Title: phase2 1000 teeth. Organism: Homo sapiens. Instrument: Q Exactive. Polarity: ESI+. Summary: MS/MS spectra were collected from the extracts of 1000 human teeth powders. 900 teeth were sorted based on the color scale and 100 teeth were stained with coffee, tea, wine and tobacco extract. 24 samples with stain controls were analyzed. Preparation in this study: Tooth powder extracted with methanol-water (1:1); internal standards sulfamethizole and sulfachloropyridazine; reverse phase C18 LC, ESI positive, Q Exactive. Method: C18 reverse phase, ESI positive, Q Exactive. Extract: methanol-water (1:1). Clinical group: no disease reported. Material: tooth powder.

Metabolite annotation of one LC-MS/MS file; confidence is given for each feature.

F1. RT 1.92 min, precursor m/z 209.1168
strong (>30%): 135.0800 [C9H11O+ (loss of C3H6O2)]
medium (5-30%): 107.0488 [C7H7O+] 120.0805 191.0892 209.1164 [C12H17O3+ precursor]
weak (<5%): 149.0424 150.0263
-> The ion is C12H17O3+.

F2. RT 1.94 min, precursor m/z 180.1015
strong (>30%): 152.1066 [C9H14NO+ (loss of CO)] 180.1014 [C10H14NO2+ precursor]
medium (5-30%): 117.0570 [C8H7N+•] 134.0961 [C9H12N+ (loss of CH2O2)] 135.0800 [C9H11O+ (loss of CH3NO)] 162.0910 [C10H12NO+ (loss of H2O)] 163.0446
weak (<5%): 94.0649 [C6H8N+ (loss of C4H6O2)] 107.0851 [C8H11+ (loss of C2H3NO2)] 110.0596 [C6H8NO+ (loss of C4H6O)] 117.0695 [C9H9+ (loss of CH5NO2)] 124.0755 [C7H10NO+ (loss of C3H4O)] 124.1119 [C8H14N+ (loss of C2O2)] 125.0956 [C8H13O+ (loss of C2HNO)] 137.0831 138.0906 [C8H12NO+ (loss of C2H2O)] 139.0623 144.0806 [C10H10N+ (loss of 2 H2O)] 147.0674 [C9H9NO+•] 152.0702 [C8H10NO2+ (loss of C2H4)] 163.0748 [C10H11O2+ (loss of NH3)] 165.0240
-> C10H14NO2+; most likely C10H13NO2 as [M+H]+. No structure assigned.

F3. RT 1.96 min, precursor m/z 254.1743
strong (>30%): 180.1376 [C11H18NO+ (loss of C3H6O2)] 254.1741 [C14H24NO3+ precursor]
medium (5-30%): 124.0753 [C7H10NO+] 142.0858 [C7H12NO2+]
weak (<5%): 125.0957 130.0858 236.1637
-> C14H24NO3+; most likely C14H23NO3 as [M+H]+. No structure assigned.
Chance of each structure for C14H23NO3 [M+H]+: CCOC(=O)CN=C1CC2CC(C1(C)O)C2(C)C, p=0.46; other, p=0.54

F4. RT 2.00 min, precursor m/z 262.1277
strong (>30%): 89.0595 [C4H9O2+] 133.0855 [C6H13O3+] 245.1012 [C11H17O6+ (loss of NH3)]
medium (5-30%): 111.0437 [C6H7O2+] 157.0491 [C7H9O4+]
weak (<5%): 113.0229 113.0593 [C6H9O2+] 129.0542 201.0750
-> The ion is C11H20NO6+.

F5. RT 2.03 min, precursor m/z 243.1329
strong (>30%): 84.0443 [C4H6NO+] 86.0963 [C5H12N+] 113.0594 [C6H9O2+] 132.1015 [C6H14NO2+] 197.1281 [C10H17N2O2+ (loss of CH2O2)]
medium (5-30%): 102.0911 [C5H12NO+] 111.0802 [C7H11O+] 129.0655 [C5H9N2O2+] 141.0655 [C6H9N2O2+] 153.0906 [C9H13O2+ (loss of C2H6N2O2)] 155.0698 [C8H11O3+ (loss of C3H8N2O)] 181.0855 [C10H13O3+ (loss of CH6N2O)]
weak (<5%): 81.0698 83.0491 87.0440 93.0695 107.0853 [C8H11+] 109.1006 111.0441 112.0388 [C5H6NO2+] 123.0801 215.1280
-> The ion is C11H19N2O4+.
Chance of each structure: Pyroglutamylleucine, CC(C)CC(NC(=O)C1CCC(=O)N1)C(=O)O as [M+H]+, p=0.22; CC(C)CC1NC(=O)C(CCC(=O)O)NC1=O as [M+H]+, p=0.11; Glu-Leu, CC(C)CC(NC(=O)C(N)CCC(=O)O)C(=O)O as [M+H-H2O]+, p=0.06; PyroglutamylIsoleucine, CCC(C)C(NC(=O)C1CCC(=O)N1)C(=O)O as [M+H]+, p=0.04; other, p=0.57

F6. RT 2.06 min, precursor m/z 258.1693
strong (>30%): 123.0800 [C8H11O+] 240.1586 [C13H22NO3+ (loss of H2O)] 258.1691 [C13H24NO4+ precursor]
medium (5-30%): 90.0911 [C4H12NO+] 95.0852 [C7H11+] 110.0597 [C6H8NO+] 149.0229 169.0855 [C9H13O3+ (loss of C4H11NO)] 212.1638 [C12H22NO2+ (loss of CH2O2)] 213.1114 [C11H17O4+ (loss of C2H7N)]
weak (<5%): 76.0757 [C3H10NO+] 102.0546 [C4H8NO2+] 107.0852 [C8H11+] 109.0642 [C7H9O+] 109.1008 [C8H13+] 137.0957 [C9H13O+] 151.0750 157.0491 [C7H9O4+] 167.1061 [C10H15O2+ (loss of C3H9NO2)] 195.1009 [C11H15O3+ (loss of C2H9NO)] 240.0649 241.1060
-> The ion is C13H24NO4+.

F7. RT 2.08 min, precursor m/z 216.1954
strong (>30%): 142.1586 [C9H20N+ (loss of C3H6O2)] 216.1953 [C12H26NO2+ precursor]
medium (5-30%): 100.1118 [C6H14N+]
-> C12H26NO2+; most likely C12H25NO2 as [M+H]+. No structure assigned.
Chance of each structure for C12H25NO2 [M+H]+: 3-(dibutylamino)-2-methylpropanoic acid, CCCCN(CCCC)CC(C)C(=O)O, p=0.10; methyl 3-(dibutylamino)propanoate, CCCCN(CCCC)CCC(=O)OC, p=0.05; other, p=0.85

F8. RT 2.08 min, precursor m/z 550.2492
strong (>30%): 136.0751 [C8H10NO+]
medium (5-30%): 197.1276 [C10H17N2O2+] 205.0963 [C11H13N2O2+] 223.1069 [C11H15N2O3+] 225.1225 [C11H17N2O3+] 239.1017 [C11H15N2O4+] 251.1015 [C12H15N2O4+]
weak (<5%): 86.0962 [C5H12N+] 91.0538 119.0487 177.1015 178.0856 188.0698 222.0753 312.1537 [C14H22N3O5+] 326.1330 429.2115 447.2221
-> C25H36N5O9+; most likely C25H35N5O9 as [M+H]+. No structure assigned.
Chance of each structure for C25H35N5O9 [M+H]+: CC(C)CC(NC(=O)C1CCC(=O)N1)C(=O)NC(CO)C(=O)NC(Cc1ccc(O)cc1)C(=O)NCC(=O)O (in silico), p=0.12; CCC(C)C(NC(=O)C1CCC(=O)N1)C(=O)NC(CO)C(=O)NC(Cc1ccc(O)cc1)C(=O)NCC(=O)O (in silico), p=0.04; other, p=0.84

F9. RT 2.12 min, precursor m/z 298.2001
strong (>30%): 130.0858 [C6H12NO2+] 298.2000 [C16H28NO4+ precursor]
medium (5-30%): 118.0859 [C5H12NO2+] 224.1639 [C13H22NO2+ (loss of C3H6O2)]
weak (<5%): 97.0645 109.1009 115.0862 135.1162 153.1270 187.0748 252.1581
-> The ion is C16H28NO4+.

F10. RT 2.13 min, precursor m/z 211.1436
strong (>30%): 211.1437 [C11H19N2O2+ precursor]
medium (5-30%): 86.0963 [C5H12N+] 98.0598 [C5H8NO+] 137.0593 [C8H9O2+ (loss of C3H10N2)] 183.1487 [C10H19N2O+ (loss of CO)]
weak (<5%): 93.0695 [C7H9+] 95.0853 [C7H11+] 97.0646 [C6H9O+] 105.0328 [C7H5O+] 109.0644 [C7H9O+] 114.0910 [C6H12NO+ (loss of C5H7NO)] 119.0489 [C8H7O+ (loss of C3H12N2O)] 123.0799 [C8H11O+ (loss of C3H8N2O)] 124.0752 [C7H10NO+ (loss of C4H9NO)] 137.0957 [C9H13O+ (loss of C2H6N2O)] 138.1273 [C9H16N+ (loss of C2H3NO2)] 151.0752 [C9H11O2+ (loss of C2H8N2)] 155.1538 [C9H19N2+ (loss of C2O2)] 165.0904 [C10H13O2+ (loss of CH6N2)] 165.1022 [C9H13N2O+ (loss of C2H6O)] 166.1218 [C10H16NO+ (loss of CH3NO)] 194.1168 [C11H16NO2+ (loss of NH3)]
-> The ion is C11H19N2O2+.

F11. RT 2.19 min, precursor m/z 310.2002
strong (>30%): 310.1998 [C17H28NO4+ precursor]
medium (5-30%): 87.0439 [C4H7O2+] 101.0595 [C5H9O2+] 113.0594 [C6H9O2+] 127.0751 [C7H11O2+] 129.0904 [C7H13O2+] 131.0700 [C6H11O3+] 155.0699 [C8H11O3+] 157.0856 [C8H13O3+] 171.1011 [C9H15O3+] 187.0959 [C9H15O4+] 201.1118 [C10H17O4+] 220.1690 [C14H22NO+ (loss of C3H6O3)] 231.1228 275.0928 275.1479
weak (<5%): 83.0855 [C6H11+] 86.0963 [C5H12N+] 109.0645 [C7H9O+] 121.1008 [C9H13+] 145.0853 [C7H13O3+] 248.1644 [C15H22NO2+ (loss of C2H6O2)]
-> Precursor ion composition C17H28NO4+; no structure assigned.

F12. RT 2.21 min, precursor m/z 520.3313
strong (>30%): 89.0595 [C4H9O2+ from *CCOCCO] 133.0854 [C6H13O3+ from *CCOCCOCCO]
medium (5-30%): 87.0439 [C4H7O2+] 177.1116 [C8H17O4+ from *CCOCCOCCOCCO] 503.3046 [C22H47O12+ (loss of NH3)]
weak (<5%): 131.0699 [C6H11O3+] 175.0959 [C8H15O4+] 221.1378 [C10H21O5+ from *CCOCCOCCOCCOCCO]
-> [M+NH4]+, C22H46O12, OCCOCCOCCOCCOCCOCCOCCOCCOCCOCCOCCO, undecaethylene glycol [level 2]

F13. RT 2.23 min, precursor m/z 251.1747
strong (>30%): 86.0963 [C5H12N+] 251.1746 [C14H23N2O2+ precursor]
medium (5-30%): 88.0755 [C4H10NO+ from *[N+]([O-])(CC)CC] 130.0858 [C6H12NO2+ from *C(=O)C[N+]([O-])(CC)CC] 148.0752 [C9H10NO+ from *C(=O)Nc1c(C)cccc1C] 164.1065 [C10H14NO+ from *CC(=O)Nc1c(C)cccc1C]
weak (<5%): 120.0804 [C8H10N+ from *Nc1c(C)cccc1C]
-> [M+H]+ of Lidocaine-N-Oxide (C14H22N2O2); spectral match. O=C(C[N+]([O-])(CC)CC)Nc1c(C)cccc1C

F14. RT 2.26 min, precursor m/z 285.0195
strong (>30%): 108.0441 [C6H6NO+] 156.0109 [C6H6NO2S+ from *S(=O)(=O)c1ccc(N)cc1]
medium (5-30%): 92.0492 [C6H6N+ from *c1ccc(N)cc1] 285.0197 [C10H10ClN4O2S+ precursor]
weak (<5%): 110.0597 [C6H8NO+] 130.0163 [C4H5ClN3+ from *Nc1ccc(Cl)nn1]
-> C10H9ClN4O2S, seen as [M+H]+. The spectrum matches Sulfachloropyridazine, Nc1ccc(S(=O)(=O)Nc2ccc(Cl)nn2)cc1 (MSI level 2).

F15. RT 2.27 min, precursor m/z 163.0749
strong (>30%): 163.0748 [C10H11O2+ precursor]
medium (5-30%): 107.0852 [C8H11+ (loss of C2O2)] 121.0644 [C8H9O+ (loss of C2H2O)] 135.0799 [C9H11O+ (loss of CO)]
weak (<5%): 79.0542 [C6H7+ (loss of C4H4O2)] 91.0539 [C7H7+ (loss of C3H4O2)] 93.0696 [C7H9+ (loss of C3H2O2)] 95.0488 [C6H7O+ (loss of C4H4O)] 97.0281 [C5H5O2+ (loss of C5H6)] 105.0696 [C8H9+ (loss of C2H2O2)] 107.0488 [C7H7O+ (loss of C3H4O)] 109.0644 [C7H9O+ (loss of C3H2O)] 115.0539 [C9H7+ (loss of CH4O2)] 117.0695 [C9H9+ (loss of CH2O2)] 123.0438 [C7H7O2+ (loss of C3H4)] 145.0645 [C10H9O+ (loss of H2O)]
-> The ion is C10H11O2+.

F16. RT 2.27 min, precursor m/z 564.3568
strong (>30%): 89.0595 [C4H9O2+ from *CCOCCO] 133.0855 [C6H13O3+ from *CCOCCOCCO]
medium (5-30%): 87.0439 [C4H7O2+] 177.1116 [C8H17O4+ from *CCOCCOCCOCCO] 547.3306 [C24H51O13+ (loss of NH3)]
weak (<5%): 120.0804 131.0699 [C6H11O3+] 175.0961 [C8H15O4+] 221.1380 [C10H21O5+ from *CCOCCOCCOCCOCCO]
-> [M+NH4]+, C24H50O13, OCCOCCOCCOCCOCCOCCOCCOCCOCCOCCOCCOCCO, dodecaethylene glycol [level 2]

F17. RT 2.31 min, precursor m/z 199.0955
strong (>30%): 81.0698 [C6H9+] 109.0645 [C7H9O+ (loss of C3H6O3)] 127.0749 [C7H11O2+ (loss of C3H4O2)] 199.0959 [C10H15O4+ precursor]
medium (5-30%): 79.0541 [C6H7+] 113.0593 [C6H9O2+ (loss of C4H6O2)] 114.0672 129.0542 [C6H9O3+ (loss of C4H6O)] 137.0592 [C8H9O2+ (loss of C2H6O2)] 153.0906 [C9H13O2+ (loss of CH2O2)] 171.1010 [C9H15O3+ (loss of CO)]
weak (<5%): 97.0281 99.0436 111.0801 139.0749 155.0696 181.0848
-> The ion is C10H15O4+.

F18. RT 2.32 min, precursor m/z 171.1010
strong (>30%): 81.0698 [C6H9+ (loss of C3H6O3)] 107.0853 [C8H11+ (loss of CH2O2 + H2O)] 109.0645 [C7H9O+ (loss of C2H6O2)] 113.0594 [C6H9O2+ (loss of C3H6O)] 127.0750 [C7H11O2+ (loss of C2H4O)]
medium (5-30%): 79.0543 [C6H7+ (loss of C3H8O3)] 83.0855 [C6H11+ (loss of C3H4O3)] 89.0708 93.0696 [C7H9+ (loss of C2H6O3)] 109.1009 [C8H13+ (loss of CH2O3)] 111.0437 [C6H7O2+ (loss of C3H8O)] 111.0802 [C7H11O+ (loss of C2H4O2)] 125.0957 [C8H13O+ (loss of CH2O2)] 153.0906 [C9H13O2+ (loss of H2O)] 171.1012 [C9H15O3+ precursor]
weak (<5%): 83.0491 85.0646 87.0439 96.9950 97.0646
-> The ion is C9H15O3+.

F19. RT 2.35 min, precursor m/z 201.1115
strong (>30%): 83.0854 [C6H11+] 109.1009 [C8H13+ (loss of C2H4O4)] 111.0801 [C7H11O+ (loss of C3H6O3)] 113.0593 [C6H9O2+ (loss of C4H8O2)] 129.0905 [C7H13O2+ (loss of C3H4O2)] 155.1062 [C9H15O2+ (loss of CH2O2)] 201.1116 [C10H17O4+ precursor]
medium (5-30%): 137.0956 [C9H13O+ (loss of CH2O2 + H2O)] 139.0748 [C8H11O2+ (loss of C2H6O2)] 173.1167 [C9H17O3+ (loss of CO)] 183.1010 [C10H15O3+ (loss of H2O)]
weak (<5%): 127.0751
-> The ion is C10H17O4+.

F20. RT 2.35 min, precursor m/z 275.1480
strong (>30%): 89.0595 [C4H9O2+] 113.0593 [C6H9O2+] 133.0855 [C6H13O3+] 275.1480 [C13H23O6+ precursor]
medium (5-30%): 115.0750 [C6H11O2+] 146.1171 187.0960 [C9H15O4+ (loss of C4H8O2)]
weak (<5%): 130.0647 141.0905 143.0699 169.0860 211.2165 231.1222
-> The ion is C13H23O6+.

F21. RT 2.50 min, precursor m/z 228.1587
strong (>30%): 182.1529 [C11H20NO+ (loss of CH2O2)] 210.1477 [C12H20NO2+ (loss of H2O)]
medium (5-30%): 228.1581 [C12H22NO3+ precursor]
-> C12H22NO3+; most likely C12H21NO3 as [M+H]+. No structure assigned.
Chance of each structure for C12H21NO3 [M+H]+: CN(C)C(=O)C1CCC(C)(C(=O)O)C1(C)C, p=0.37; other, p=0.63

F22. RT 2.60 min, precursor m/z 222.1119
strong (>30%): 149.0229 [C8H5O3+ (loss of C4H11N)] 204.1014 [C12H14NO2+ (loss of H2O)]
medium (5-30%): 148.0387 [C8H6NO2+ (loss of C4H10O)] 176.0701 [C10H10NO2+ (loss of C2H6O)] 222.1117 [C12H16NO3+ precursor]
weak (<5%): 130.0286
-> C12H16NO3+; most likely C12H15NO3 as [M+H]+. No structure assigned. Likely class: Benzene and substituted derivatives.
Chance of each structure for C12H15NO3 [M+H]+: 2-(butylcarbamoyl)benzoic acid, CCCCNC(=O)c1ccccc1C(=O)O, p=0.12; 2-(2-methylpropylcarbamoyl)benzoic acid, CC(C)CNC(=O)c1ccccc1C(=O)O, p=0.09; other, p=0.79

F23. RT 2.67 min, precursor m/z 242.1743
strong (>30%): 111.1165 [C8H15+] 196.1689 [C12H22NO+ (loss of CH2O2)] 224.1639 [C13H22NO2+ (loss of H2O)]
medium (5-30%): 242.1742 [C13H24NO3+ precursor]
weak (<5%): 86.0598
-> C13H24NO3+; most likely C13H23NO3 as [M+H]+. No structure assigned.
Chance of each structure for C13H23NO3 [M+H]+: CC(C)NC(=O)C1CCC(C)(C(=O)O)C1(C)C, p=0.24; CCCNC(=O)C1CCC(C)(C(=O)O)C1(C)C, p=0.23; other, p=0.53

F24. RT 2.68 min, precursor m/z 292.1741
strong (>30%): 123.0800 [C8H11O+] 185.1166 [C10H17O3+] 213.1114 [C11H17O4+ (loss of C2H9NO2)]
medium (5-30%): 95.0852 [C7H11+] 109.0644 [C7H9O+] 141.0905 [C8H13O2+] 151.0749 [C9H11O2+] 167.1061 [C10H15O2+] 169.0854 195.1008 [C11H15O3+ (loss of C2H11NO3)] 257.1374 [C13H21O5+ (loss of H2O + NH3)] 275.1477 [C13H23O6+ (loss of NH3)]
weak (<5%): 87.0438
-> C13H26NO6+; most likely C13H22O6 as [M+NH4]+. No structure assigned.

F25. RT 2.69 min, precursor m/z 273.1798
strong (>30%): 168.1378 [C10H18NO+] 273.1799 [C13H25N2O4+ precursor]
medium (5-30%): 98.0962 [C6H12N+] 112.0753 [C6H10NO+] 126.0910 [C7H12NO+] 126.1273 [C8H16N+] 151.1113 [C10H15O+] 185.1643 [C10H21N2O+ (loss of C3H4O3)] 211.1435 [C11H19N2O2+ (loss of C2H6O2)] 212.1638 [C12H22NO2+ (loss of CH3NO2)] 229.1540 [C11H21N2O3+ (loss of C2H4O)] 229.1904 [C12H25N2O2+ (loss of CO2)] 255.1694 [C13H23N2O3+ (loss of H2O)]
weak (<5%): 83.0490 [C5H7O+] 83.0854 88.0391 98.0598 112.1117 [C7H14N+] 123.1164 140.1429 142.1586
-> The ion is C13H25N2O4+.
